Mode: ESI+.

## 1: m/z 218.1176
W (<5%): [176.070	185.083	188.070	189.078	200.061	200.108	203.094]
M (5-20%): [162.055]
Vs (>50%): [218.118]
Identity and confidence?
Ion C13H16NO2+, likely [M+H]+ of C13H15NO2; structure open. tR 4.2 min.
Peak assignments: 162.055 C9H8NO2+; 176.070 C10H10NO2+; 185.083 C12H11NO+•; 188.070 C11H10NO2+; 189.078 C11H11NO2+•; 200.108 C13H14NO+; 203.094 C12H13NO2+•; 218.118 C13H16NO2+ (precursor)

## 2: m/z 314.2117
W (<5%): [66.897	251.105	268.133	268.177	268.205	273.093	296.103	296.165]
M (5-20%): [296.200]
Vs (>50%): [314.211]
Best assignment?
Composition C20H28NO2+; not identified further. tR 4.2 min.
Peak assignments: 268.205 C19H26N+; 296.200 C20H26NO+; 314.211 C20H28NO2+ (precursor)
Structure candidates for C20H27NO2 [M+H]+, most likely first: 26% Kobusine, C=C1C2CC3C4N5CC6(C)CCCC47C6C5CC3(C1O)C7C2O; 9% C=C1CC23CC4(O)C5C6(C)CCCC57C(C2CC1C(O)C37)N4C6; 7% C=C1CC23CC4(O)C5C6(C)CCCC57C(C2C(O)C1CC37)N4C6; 58% not listed

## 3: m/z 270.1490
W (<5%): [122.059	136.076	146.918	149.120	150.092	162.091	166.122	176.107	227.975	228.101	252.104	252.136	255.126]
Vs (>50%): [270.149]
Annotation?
Ion C17H20NO2+, likely [M+H]+ of C17H19NO2; structure open. tR 4.2 min.
Peak assignments: 122.059 C7H8NO+; 136.076 C8H10NO+; 149.120 C10H15N+•; 150.092 C9H12NO+; 162.091 C10H12NO+; 166.122 C10H16NO+; 176.107 C11H14NO+; 228.101 C14H14NO2+; 255.126 C16H17NO2+•; 270.149 C17H20NO2+ (precursor)

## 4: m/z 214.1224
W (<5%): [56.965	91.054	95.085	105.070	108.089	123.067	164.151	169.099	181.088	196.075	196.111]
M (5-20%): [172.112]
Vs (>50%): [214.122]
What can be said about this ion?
Composition C14H16NO+; not identified further. tR 4.2 min.
Peak assignments: 91.054 C7H7+; 95.085 C7H11+; 105.070 C8H9+; 123.067 C7H9NO+•; 172.112 C12H14N+; 181.088 C13H11N+•; 214.122 C14H16NO+ (precursor)

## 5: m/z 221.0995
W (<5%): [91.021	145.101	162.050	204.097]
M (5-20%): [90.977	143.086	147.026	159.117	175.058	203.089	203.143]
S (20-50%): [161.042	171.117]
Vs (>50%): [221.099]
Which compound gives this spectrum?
Composition C13H17OS+; not identified further. tR 4.3 min.
Peak assignments: 91.021 C3H7OS+; 143.086 C11H11+; 145.101 C11H13+; 147.026 C9H7S+; 159.117 C12H15+; 161.042 C10H9S+; 171.117 C13H15+; 175.058 C11H11S+; 203.089 C13H15S+; 221.099 C13H17OS+ (precursor)

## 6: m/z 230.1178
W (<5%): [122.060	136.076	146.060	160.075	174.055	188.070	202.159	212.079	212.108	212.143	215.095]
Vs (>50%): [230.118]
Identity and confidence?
Composition C14H16NO2+; not identified further. tR 4.3 min.
Peak assignments: 122.060 C7H8NO+; 136.076 C8H10NO+; 146.060 C9H8NO+; 160.075 C10H10NO+; 174.055 C10H8NO2+; 188.070 C11H10NO2+; 212.108 C14H14NO+; 215.095 C13H13NO2+•; 230.118 C14H16NO2+ (precursor)

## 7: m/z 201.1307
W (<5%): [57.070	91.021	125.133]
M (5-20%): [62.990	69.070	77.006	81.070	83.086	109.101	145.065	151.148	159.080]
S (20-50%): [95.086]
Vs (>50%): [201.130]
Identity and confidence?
Composition C11H21OS+; not identified further. tR 4.4 min.
Peak assignments: 57.070 C4H9+; 62.990 CH3OS+; 69.070 C5H9+; 77.006 C2H5OS+; 81.070 C6H9+; 83.086 C6H11+; 91.021 C3H7OS+; 95.086 C7H11+; 109.101 C8H13+; 125.133 C9H17+; 151.148 C11H19+; 201.130 C11H21OS+ (precursor)

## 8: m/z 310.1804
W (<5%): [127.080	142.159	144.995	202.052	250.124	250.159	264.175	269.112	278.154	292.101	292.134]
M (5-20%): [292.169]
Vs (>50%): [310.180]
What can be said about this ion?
Composition C20H24NO2+; not identified further. tR 4.5 min.
Peak assignments: 250.159 C18H20N+; 264.175 C19H22N+; 278.154 C19H20NO+; 292.169 C20H22NO+; 310.180 C20H24NO2+ (precursor)

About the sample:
Source given for the study: environmental samples
Acquired on: Q Exactive
Sample: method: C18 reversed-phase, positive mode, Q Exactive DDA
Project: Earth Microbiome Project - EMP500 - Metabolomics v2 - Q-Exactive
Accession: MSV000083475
